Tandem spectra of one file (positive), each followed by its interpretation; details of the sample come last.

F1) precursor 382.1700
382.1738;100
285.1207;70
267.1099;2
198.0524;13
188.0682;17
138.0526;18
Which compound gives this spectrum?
Not annotated. RT = 2.3 min

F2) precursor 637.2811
421.2062;10 (C19H33O10+)
350.1714;100 (C17H24N3O5+)
316.1761;17
315.1739;24 (C23H23O+)
314.1718;20 (C14H24N3O5+)
288.1183;9 (C11H18N3O6+)
253.1183;31 (C12H17N2O4+)
218.1218;12
217.1176;21 (C9H17N2O4+)
217.0824;33
185.0921;55 (C8H13N2O3+)
166.0863;11 (C9H12NO2+)
157.0974;32 (C7H13N2O2+)
86.0965;12 (C5H12N+)
Identity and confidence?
Ion C28H41N6O11+, likely [M+H]+ of C28H40N6O11; structure open. Likely class: Polypeptides. Confidence 0.95. RT = 2.2 min.
Structure candidates for C28H40N6O11 [M+H]+, most likely first: 0.10 CC(NC(=O)C(CC(=O)O)NC(=O)C(N)C(C)O)C(=O)N1CCCC1C(=O)NC(CO)C(=O)NC(Cc1ccccc1)C(=O)O (in silico); 0.90 not listed

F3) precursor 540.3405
540.3391;29 (C26H46N5O7+ precursor)
427.2551;100 (C20H35N4O6+)
421.2804;9 (C22H37N4O4+)
330.2022;30 (C15H28N3O5+)
312.1915;10 (C15H26N3O4+)
308.1964;17 (C16H26N3O3+)
233.1496;6 (C10H21N2O4+)
215.1392;5 (C10H19N2O3+)
211.1441;85 (C11H19N2O2+)
195.1127;8 (C10H15N2O2+)
183.1492;93 (C10H19N2O+)
126.0549;19 (C6H8NO2+)
98.0600;21 (C5H8NO+)
86.0965;53 (C5H12N+)
Which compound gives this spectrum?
Ion C26H46N5O7+, likely [M+H]+ of C26H45N5O7; structure open. Confidence 1.00. RT = 2.2 min.
Structure candidates for C26H45N5O7 [M+H]+, most likely first: 0.46 CCC(C)C(N)C(=O)N1CCCC1C(=O)N1CCCC1C(=O)NC(CC(C)C)C(=O)NC(C(=O)O)C(C)O; 0.04 CCC(C)C(N)C(=O)N1CCCC1C(=O)N1CCCC1C(=O)NC(C(=O)NC(C(=O)O)C(C)O)C(C)CC (in silico); 0.03 CC(C)CC(N)C(=O)N1CCCC1C(=O)N1CCCC1C(=O)NC(CC(C)C)C(=O)NC(C(=O)O)C(C)O (in silico); 0.47 not listed

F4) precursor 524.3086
524.3098;5 (C25H42N5O7+ precursor)
314.1709;100 (C14H24N3O5+)
217.1186;51 (C9H17N2O4+)
211.1444;9 (C11H19N2O2+)
195.1130;5 (C10H15N2O2+)
183.1494;13 (C10H19N2O+)
126.0551;6 (C6H8NO2+)
98.0601;4 (C5H8NO+)
Identity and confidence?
Ion C25H42N5O7+, likely [M+H]+ of C25H41N5O7; structure open. Likely class: Polypeptides. Confidence 1.00. RT = 2.0 min.
Structure candidates for C25H41N5O7 [M+H]+, most likely first: 0.16 CCC(C)C(NC(=O)C1CCCN1)C(=O)N1CCCC1C(=O)N1CCCC1C(=O)NC(C(=O)O)C(C)O (in silico); 0.08 CC(C)CC(NC(=O)C1CCCN1)C(=O)N1CCCC1C(=O)N1CCCC1C(=O)NC(C(=O)O)C(C)O (in silico); 0.76 not listed

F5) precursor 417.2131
417.2132;4 (C21H29N4O5+ precursor)
302.1495;32 (C16H20N3O3+)
274.1547;11 (C15H20N3O2+)
263.1389;9 (C14H19N2O3+)
155.0815;100 (C7H11N2O2+)
127.0866;85 (C6H11N2O+)
120.0808;39 (C8H10N+)
116.0706;23 (C5H10NO2+)
What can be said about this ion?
Ion C21H29N4O5+, likely [M+H]+ of C21H28N4O5; structure open. Likely class: Polypeptides. Confidence 0.99. RT = 2.3 min.
Structure candidates for C21H28N4O5 [M+H]+, most likely first: 0.21 NCC(=O)N1CCCC1C(=O)NC(Cc1ccccc1)C(=O)N1CCCC1C(=O)O (in silico); 0.79 not listed

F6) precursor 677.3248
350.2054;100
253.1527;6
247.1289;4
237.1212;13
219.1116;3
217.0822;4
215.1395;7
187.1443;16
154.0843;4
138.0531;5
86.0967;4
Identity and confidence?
Unknown. RT = 1.9 min

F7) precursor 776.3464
574.2516;5
546.2543;4
411.1878;65
383.1929;14
366.1648;10
340.1507;8
294.1435;4
225.1236;19 (C11H17N2O3+)
203.1026;100 (C8H15N2O4+)
197.1284;31 (C10H17N2O2+)
159.0765;29 (C6H11N2O3+)
141.0661;4 (C6H9N2O2+)
136.0757;37 (C8H10NO+)
86.0966;5 (C5H12N+)
What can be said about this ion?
Ion C35H50N7O13+, likely [M+H]+ of C35H49N7O13; structure open. Confidence 0.97. RT = 2.3 min

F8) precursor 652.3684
652.3705;14 (C30H50N7O9+ precursor)
634.3564;23 (C30H48N7O8+)
427.2554;7 (C20H35N4O6+)
339.2030;15 (C16H27N4O4+)
322.1760;16 (C16H24N3O4+)
314.1707;100 (C14H24N3O5+)
276.1704;14 (C15H22N3O2+)
217.1185;57 (C9H17N2O4+)
211.1441;7 (C11H19N2O2+)
209.0921;7 (C10H13N2O3+)
208.1082;29 (C10H14N3O2+)
181.0972;7 (C9H13N2O2+)
180.1132;9 (C9H14N3O+)
86.0966;17 (C5H12N+)
Identity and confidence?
Ion C30H50N7O9+, likely [M+H]+ of C30H49N7O9; structure open. Likely class: Polypeptides. Confidence 0.98. RT = 2.0 min.
Structure candidates for C30H49N7O9 [M+H]+, most likely first: 0.16 CC(C)CC(NC(=O)C1CCCN1C(=O)C(N)CCC(N)=O)C(=O)N1CCCC1C(=O)N1CCCC1C(=O)NC(C(=O)O)C(C)O (in silico); 0.84 not listed

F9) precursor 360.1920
360.1921;59 (C19H26N3O4+ precursor)
263.1391;100 (C14H19N2O3+)
245.1286;35 (C14H17N2O2+)
217.1339;75 (C13H17N2O+)
195.1128;6 (C10H15N2O2+)
166.0864;3
126.0551;10 (C6H8NO2+)
120.0809;16 (C8H10N+)
116.0707;24 (C5H10NO2+)
98.0601;8 (C5H8NO+)
Identity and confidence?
The ion is C19H26N3O4+. Likely class: Polypeptides. Confidence 1.00. RT = 2.1 min

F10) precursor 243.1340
243.1333;12 (C11H19N2O4+ precursor)
197.1286;100 (C10H17N2O2+)
169.1338;5 (C9H17N2O+)
132.1020;47 (C6H14NO2+)
129.0659;40 (C5H9N2O2+)
86.0966;87 (C5H12N+)
84.0446;63 (C4H6NO+)
Best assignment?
The ion is C11H19N2O4+. Likely class: Carboxylic acids and derivatives. Possibly formed in the source. Confidence 1.00. RT = 1.9 min

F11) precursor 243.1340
243.1306;4
225.1237;47 (C11H17N2O3+)
197.1285;81 (C10H17N2O2+)
141.0659;11 (C6H9N2O2+)
129.0659;15 (C5H9N2O2+)
113.0710;3
86.0966;100 (C5H12N+)
84.0446;41 (C4H6NO+)
What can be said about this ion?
The ion is C11H19N2O4+. Likely class: Carboxylic acids and derivatives. Confidence 1.00. RT = 1.8 min

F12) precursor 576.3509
576.3506;38 (C28H46N7O6+ precursor)
461.2868;22 (C23H37N6O4+)
326.2072;52 (C16H28N3O4+)
251.1502;91 (C12H19N4O2+)
229.1546;9 (C11H21N2O3+)
223.1555;100 (C11H19N4O+)
211.1441;100 (C11H19N2O2+)
206.1288;9 (C11H16N3O+)
183.1492;89 (C10H19N2O+)
178.1339;34 (C10H16N3+)
138.0662;10 (C6H8N3O+)
116.0706;36 (C5H10NO2+)
110.0713;85 (C5H8N3+)
86.0966;11 (C5H12N+)
Best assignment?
Ion C28H46N7O6+, likely [M+H]+ of C28H45N7O6; structure open. Likely class: Polypeptides. Confidence 0.99. RT = 2.3 min.
Structure candidates for C28H45N7O6 [M+H]+, most likely first: 0.30 CC(C)CC(NC(=O)C1CCCN1C(=O)C(CC(C)C)NC(=O)C(N)Cc1cnc[nH]1)C(=O)N1CCCC1C(=O)O; 0.04 CC(C)CC(N)C(=O)NC(Cc1cnc[nH]1)C(=O)N1CCCC1C(=O)NC(CC(C)C)C(=O)N1CCCC1C(=O)O (in silico); 0.66 not listed

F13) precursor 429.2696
429.2701;24 (C20H37N4O6+ precursor)
342.2372;8
316.1874;5 (C14H26N3O5+)
298.1758;31 (C14H24N3O4+)
245.1859;17 (C12H25N2O3+)
219.1350;6 (C9H19N2O4+)
211.1442;29 (C11H19N2O2+)
201.1241;5 (C9H17N2O3+)
185.0922;49 (C8H13N2O3+)
183.1492;60 (C10H19N2O+)
157.0972;68 (C7H13N2O2+)
132.0812;5 (C9H10N+)
86.0966;100 (C5H12N+)
Annotation?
Ion C20H37N4O6+, likely [M+H]+ of C20H36N4O6; structure open. Confidence 0.92. RT = 2.4 min

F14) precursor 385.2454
385.2447;52 (C18H33N4O5+ precursor)
310.2119;11 (C16H28N3O3+)
286.1759;100 (C13H24N3O4+)
211.1442;45 (C11H19N2O2+)
197.1285;51 (C10H17N2O2+)
189.1234;22 (C8H17N2O3+)
183.1493;68 (C10H19N2O+)
169.1337;44 (C9H17N2O+)
126.0550;4
98.0601;6 (C5H8NO+)
86.0966;29 (C5H12N+)
Best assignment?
Ion C18H33N4O5+, likely [M+H]+ of C18H32N4O5; structure open. Likely class: Polypeptides. Confidence 0.99. RT = 1.7 min.
Structure candidates for C18H32N4O5 [M+H]+, most likely first: 0.15 CC(C)CC(NC(=O)C1CCCN1C(=O)C(N)C(C)C)C(=O)NCC(=O)O (in silico); 0.04 CCC(C)C(NC(=O)C1CCCN1C(=O)C(N)C(C)C)C(=O)NCC(=O)O (in silico); 0.81 not listed

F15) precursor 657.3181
657.3220;100 (C36H45ClF3N4O2+ precursor)
639.3101;5 (C36H43ClF3N4O+)
613.2993;3
595.3214;16 (C34H45ClFN4O2+)
556.2749;22 (C34H38ClFN4+•)
459.2215;11
430.2622;4
429.2607;6
428.2577;4
362.1694;4
274.1520;4 (C13H19F3N3+)
183.1496;3 (C10H19N2O+)
118.0862;2 (C5H12NO2+)
86.0964;3 (C5H12N+)
Which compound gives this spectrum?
C36H45ClF3N4O2+ fits the precursor and fragments; [M+H]+ of C36H44ClF3N4O2. Structure not assigned. RT = 2.3 min

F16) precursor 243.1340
243.1339;17 (C11H19N2O4+ precursor)
225.1235;4
197.1284;70 (C10H17N2O2+)
141.0658;8 (C6H9N2O2+)
132.1019;78 (C6H14NO2+)
129.0659;9 (C5H9N2O2+)
86.0965;100 (C5H12N+)
84.0445;69 (C4H6NO+)
Best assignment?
The ion is C11H19N2O4+. Likely class: Carboxylic acids and derivatives. Possibly formed in the source. Confidence 1.00. RT = 2.0 min

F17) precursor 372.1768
243.1342;9 (C11H19N2O4+)
241.0820;19 (C10H13N2O5+)
213.0871;18 (C9H13N2O4+)
197.1285;8 (C10H17N2O2+)
195.0765;22 (C9H11N2O3+)
167.0816;12 (C8H11N2O2+)
132.1020;97 (C6H14NO2+)
130.0500;4
129.0659;8 (C5H9N2O2+)
102.0551;10 (C4H8NO2+)
86.0966;100 (C5H12N+)
84.0446;63 (C4H6NO+)
What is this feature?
The ion is C16H26N3O7+. Likely class: Carboxylic acids and derivatives. Confidence 1.00. RT = 2.0 min.
Structure candidates for C16H27N3O8 [M+H-H2O]+, most likely first: 0.10 Glu-Glu-Leu, CC(C)CC(NC(=O)C(CCC(=O)O)NC(=O)C(N)CCC(=O)O)C(=O)O; 0.04 Glu-Glu-Ile, CCC(C)C(NC(=O)C(CCC(=O)O)NC(=O)C(N)CCC(=O)O)C(=O)O; 0.86 not listed

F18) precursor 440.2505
440.2504;23 (C20H34N5O6+ precursor)
327.1665;11 (C14H23N4O5+)
309.1440;8 (C15H21N2O5+)
229.1549;100 (C11H21N2O3+)
213.0872;6 (C9H13N2O4+)
212.1031;62 (C9H14N3O3+)
211.1443;6 (C11H19N2O2+)
196.0604;6 (C9H10NO4+)
195.0765;18 (C9H11N2O3+)
184.1082;14 (C8H14N3O2+)
183.1493;7 (C10H19N2O+)
167.0817;22 (C8H11N2O2+)
125.0709;7 (C6H9N2O+)
86.0966;6 (C5H12N+)
Best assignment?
Ion C20H34N5O6+, likely [M+H]+ of C20H33N5O6; structure open. Confidence 0.97. RT = 1.7 min.
Structure candidates for C20H33N5O6 [M+H]+, most likely first: 0.06 CC(C)CC(N)C(=O)N1CCCC1C(=O)NC(CC(N)=O)C(=O)N1CCCC1C(=O)O (in silico); 0.04 CCC(C)C(N)C(=O)N1CCCC1C(=O)NC(CC(N)=O)C(=O)N1CCCC1C(=O)O (in silico); 0.90 not listed

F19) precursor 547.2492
413.1455;32 (C20H21N4O6+)
302.1133;44 (C15H16N3O4+)
285.0866;59 (C15H13N2O4+)
246.1450;31 (C10H20N3O4+)
244.0928;33 (C9H14N3O5+)
229.1186;54 (C10H17N2O4+)
228.1344;71 (C10H18N3O3+)
183.1129;38 (C9H15N2O2+)
170.0601;88 (C11H8NO+)
159.0918;100 (C10H11N2+)
133.0607;30 (C4H9N2O3+)
130.0652;49 (C9H8N+)
101.0710;56 (C4H9N2O+)
84.0445;47 (C4H6NO+)
What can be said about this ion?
Ion C25H35N6O8+, likely [M+H]+ of C25H34N6O8; structure open. Likely class: Polypeptides. Confidence 1.00. RT = 2.1 min.
Structure candidates for C25H34N6O8 [M+H]+, most likely first: 0.22 CC(C)C(NC(=O)C(CCC(N)=O)NC(=O)C(CC(=O)O)NC(=O)C(N)Cc1c[nH]c2ccccc12)C(=O)O (in silico); 0.78 not listed

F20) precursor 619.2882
350.1722;5 (C17H24N3O5+)
341.1821;100 (C15H25N4O5+)
324.1554;3
279.1161;6
251.1211;10 (C13H19N2OS+)
244.1292;64 (C10H18N3O4+)
227.1030;5 (C10H15N2O4+)
195.1126;5 (C10H15N2O2+)
147.0764;19 (C5H11N2O3+)
130.0499;6 (C5H8NO3+)
126.0548;5 (C6H8NO2+)
120.0807;3
104.0531;5 (C4H10NS+)
98.0602;5 (C5H8NO+)
What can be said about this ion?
Ion C29H43N6O7S+, likely [M+H]+ of C29H42N6O7S; structure open. Likely class: Polypeptides. Confidence 0.98. RT = 2.3 min.
Structure candidates for C29H42N6O7S [M+H]+, most likely first: 0.22 CSCCC(N)C(=O)NC(Cc1ccccc1)C(=O)N1CCCC1C(=O)N1CCCC1C(=O)NC(CCC(N)=O)C(=O)O (in silico); 0.78 not listed

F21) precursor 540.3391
540.3395;28 (C26H46N5O7+ precursor)
427.2551;100 (C20H35N4O6+)
421.2809;9 (C22H37N4O4+)
330.2023;30 (C15H28N3O5+)
312.1914;11 (C15H26N3O4+)
308.1964;17 (C16H26N3O3+)
233.1494;7 (C10H21N2O4+)
215.1390;5 (C10H19N2O3+)
211.1441;85 (C11H19N2O2+)
195.1127;8 (C10H15N2O2+)
183.1492;92 (C10H19N2O+)
126.0549;21 (C6H8NO2+)
98.0600;22 (C5H8NO+)
86.0965;54 (C5H12N+)
Which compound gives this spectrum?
Ion C26H46N5O7+, likely [M+H]+ of C26H45N5O7; structure open. Likely class: Polypeptides. Confidence 1.00. RT = 2.3 min.
Structure candidates for C26H45N5O7 [M+H]+, most likely first: 0.46 CCC(C)C(N)C(=O)N1CCCC1C(=O)N1CCCC1C(=O)NC(CC(C)C)C(=O)NC(C(=O)O)C(C)O; 0.04 CCC(C)C(N)C(=O)N1CCCC1C(=O)N1CCCC1C(=O)NC(C(=O)NC(C(=O)O)C(C)O)C(C)CC (in silico); 0.03 CC(C)CC(N)C(=O)N1CCCC1C(=O)N1CCCC1C(=O)NC(CC(C)C)C(=O)NC(C(=O)O)C(C)O (in silico); 0.47 not listed

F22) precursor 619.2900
350.1697;4
341.1821;100 (C15H25N4O5+)
279.1152;5
251.1214;9 (C13H19N2OS+)
244.1291;59 (C10H18N3O4+)
229.1549;4 (C11H21N2O3+)
227.1016;4
206.0997;3
195.1131;5 (C10H15N2O2+)
147.0764;18 (C5H11N2O3+)
130.0499;6 (C5H8NO3+)
126.0550;5 (C6H8NO2+)
120.0808;3
98.0600;3
Which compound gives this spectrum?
Ion C29H43N6O7S+, likely [M+H]+ of C29H42N6O7S; structure open. Likely class: Polypeptides. Confidence 0.98. RT = 2.3 min.
Structure candidates for C29H42N6O7S [M+H]+, most likely first: 0.22 CSCCC(N)C(=O)NC(Cc1ccccc1)C(=O)N1CCCC1C(=O)N1CCCC1C(=O)NC(CCC(N)=O)C(=O)O (in silico); 0.78 not listed

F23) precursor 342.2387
342.2389;14 (C17H32N3O4+ precursor)
229.1548;100 (C11H21N2O3+)
211.1441;10 (C11H19N2O2+)
183.1492;13 (C10H19N2O+)
86.0965;15 (C5H12N+)
Annotation?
Level 2: diprotin A | C17H31N3O4 | [M+H]+ | CCC(C)C(N)C(=O)N1CCCC1C(=O)NC(C(=O)O)C(C)CC Stereochemistry is not determined. RT = 2.2 min

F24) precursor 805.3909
527.2822;100
430.2289;10
428.2136;7
323.1708;9
315.1656;6
279.1162;6
251.1213;13
226.1187;23 (C10H16N3O3+)
198.1234;6 (C9H16N3O2+)
126.0552;7 (C6H8NO2+)
118.0862;6 (C5H12NO2+)
115.0865;9 (C5H11N2O+)
101.0710;8 (C4H9N2O+)
98.0599;7 (C5H8NO+)
What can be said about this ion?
Ion C37H57N8O10S+, likely [M+H]+ of C37H56N8O10S; structure open. Confidence 0.93. RT = 2.4 min.
Structure candidates for C37H56N8O10S [M+H]+, most likely first: 0.19 CSCCC(N)C(=O)NC(Cc1ccccc1)C(=O)N1CCCC1C(=O)N1CCCC1C(=O)NC(CCC(N)=O)C(=O)NC(CO)C(=O)NC(C(=O)O)C(C)C (in silico); 0.81 not listed

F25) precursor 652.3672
652.3671;14 (C30H50N7O9+ precursor)
634.3563;20 (C30H48N7O8+)
339.2031;14 (C16H27N4O4+)
322.1761;16 (C16H24N3O4+)
321.1921;7
314.1707;100 (C14H24N3O5+)
276.1705;15 (C15H22N3O2+)
226.1187;7 (C10H16N3O3+)
217.1185;59 (C9H17N2O4+)
209.0923;8 (C10H13N2O3+)
208.1082;31 (C10H14N3O2+)
181.0972;8 (C9H13N2O2+)
180.1132;9 (C9H14N3O+)
86.0966;15 (C5H12N+)
Annotation?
Ion C30H50N7O9+, likely [M+H]+ of C30H49N7O9; structure open. Likely class: Polypeptides. Confidence 0.98. RT = 1.9 min.
Structure candidates for C30H49N7O9 [M+H]+, most likely first: 0.16 CC(C)CC(NC(=O)C1CCCN1C(=O)C(N)CCC(N)=O)C(=O)N1CCCC1C(=O)N1CCCC1C(=O)NC(C(=O)O)C(C)O (in silico); 0.84 not listed

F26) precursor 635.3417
427.2548;8 (C20H35N4O6+)
419.2290;5
391.2340;6
341.1817;4
314.1705;100 (C14H24N3O5+)
296.1599;12 (C14H22N3O4+)
217.1184;56 (C9H17N2O4+)
211.1440;6 (C11H19N2O2+)
199.1076;5 (C9H15N2O3+)
195.1127;6 (C10H15N2O2+)
183.1491;6 (C10H19N2O+)
126.0549;6 (C6H8NO2+)
98.0600;4 (C5H8NO+)
86.0965;21 (C5H12N+)
Which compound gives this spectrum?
Ion C30H47N6O9+, likely [M+H]+ of C30H46N6O9; structure open. Likely class: Polypeptides. Confidence 0.94. RT = 2.2 min.
Structure candidates for C30H46N6O9 [M+H]+, most likely first: 0.13 CC(C)CC(NC(=O)C1CCCN1C(=O)C1CCC(=O)N1)C(=O)N1CCCC1C(=O)N1CCCC1C(=O)NC(C(=O)O)C(C)O (in silico); 0.03 CCC(C)C(NC(=O)C1CCCN1C(=O)C1CCC(=O)N1)C(=O)N1CCCC1C(=O)N1CCCC1C(=O)NC(C(=O)O)C(C)O (in silico); 0.84 not listed

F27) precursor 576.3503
576.3504;26 (C28H46N7O6+ precursor)
461.2870;19 (C23H37N6O4+)
326.2072;46 (C16H28N3O4+)
251.1501;100 (C12H19N4O2+)
229.1546;7 (C11H21N2O3+)
223.1554;84 (C11H19N4O+)
211.1441;89 (C11H19N2O2+)
206.1288;7 (C11H16N3O+)
183.1492;81 (C10H19N2O+)
178.1339;29 (C10H16N3+)
138.0661;10 (C6H8N3O+)
116.0706;33 (C5H10NO2+)
110.0713;78 (C5H8N3+)
86.0965;9 (C5H12N+)
Best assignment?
Ion C28H46N7O6+, likely [M+H]+ of C28H45N7O6; structure open. Likely class: Polypeptides. Confidence 0.99. RT = 2.4 min.
Structure candidates for C28H45N7O6 [M+H]+, most likely first: 0.30 CC(C)CC(NC(=O)C1CCCN1C(=O)C(CC(C)C)NC(=O)C(N)Cc1cnc[nH]1)C(=O)N1CCCC1C(=O)O; 0.04 CC(C)CC(N)C(=O)NC(Cc1cnc[nH]1)C(=O)N1CCCC1C(=O)NC(CC(C)C)C(=O)N1CCCC1C(=O)O (in silico); 0.66 not listed

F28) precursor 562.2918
360.1950;8 (C16H30N3O4S+)
316.1321;4 (C13H22N3O4S+)
229.1546;100 (C11H21N2O3+)
203.1024;5 (C8H15N2O4+)
185.0919;15 (C8H13N2O3+)
175.1076;4 (C7H15N2O3+)
141.0657;3
130.0862;4 (C6H12NO2+)
104.0528;26 (C4H10NS+)
Which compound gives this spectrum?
Ion C24H44N5O8S+, likely [M+H]+ of C24H43N5O8S; structure open. Confidence 0.90. RT = 2.3 min

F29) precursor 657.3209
657.3223;100 (C30H46N6NaO9+ precursor)
639.3152;4
613.2911;3
595.3210;14 (C29H44N6NaO6+)
556.2745;24 (C26H39N5NaO7+)
510.2699;2
459.2210;9
430.2633;3 (C17H37N5NaO6+)
429.2622;3
428.2572;2
362.1698;3
316.1624;2
274.1516;3 (C10H20N5O4+)
86.0966;2 (C5H12N+)
Identity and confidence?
Ion C30H46N6NaO9+, likely [M+Na]+ of C30H46N6O9; structure open. Likely class: Polypeptides. Confidence 0.97. RT = 2.3 min.
Structure candidates for C30H46N6O9 [M+Na]+, most likely first: 0.13 CC(C)CC(NC(=O)C1CCCN1C(=O)C1CCC(=O)N1)C(=O)N1CCCC1C(=O)N1CCCC1C(=O)NC(C(=O)O)C(C)O (in silico); 0.07 CCC(C)C(NC(=O)C1CCCN1C(=O)C1CCC(=O)N1)C(=O)N1CCCC1C(=O)N1CCCC1C(=O)NC(C(=O)O)C(C)O (in silico); 0.80 not listed

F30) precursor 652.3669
652.3692;14 (C30H50N7O9+ precursor)
634.3557;20 (C30H48N7O8+)
339.2032;12 (C16H27N4O4+)
322.1760;16 (C16H24N3O4+)
321.1921;6
314.1708;100 (C14H24N3O5+)
276.1705;14 (C15H22N3O2+)
217.1186;54 (C9H17N2O4+)
209.0922;7 (C10H13N2O3+)
208.1082;29 (C10H14N3O2+)
207.1003;6
181.0972;6 (C9H13N2O2+)
180.1132;8 (C9H14N3O+)
86.0966;17 (C5H12N+)
Annotation?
Ion C30H50N7O9+, likely [M+H]+ of C30H49N7O9; structure open. Likely class: Polypeptides. Confidence 0.98. RT = 2.1 min.
Structure candidates for C30H49N7O9 [M+H]+, most likely first: 0.16 CC(C)CC(NC(=O)C1CCCN1C(=O)C(N)CCC(N)=O)C(=O)N1CCCC1C(=O)N1CCCC1C(=O)NC(C(=O)O)C(C)O (in silico); 0.84 not listed

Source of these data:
Listed for the study as a whole: Pseudomonas, Bacillus
MS platform: Q Exactive
Study design: Time course of interaction between Pseudomonas and Bacillus in LB medium, sampled at 24, 48, 72 and 96 hours. Cultures include Bacillus strain 3610, Pseudomonas strain 1606, a T6SS-related strain and a triple mutant, plus LB medium controls.
Time: 96 hours
Medium: LB
Dataset: Pseud Bac timecourse
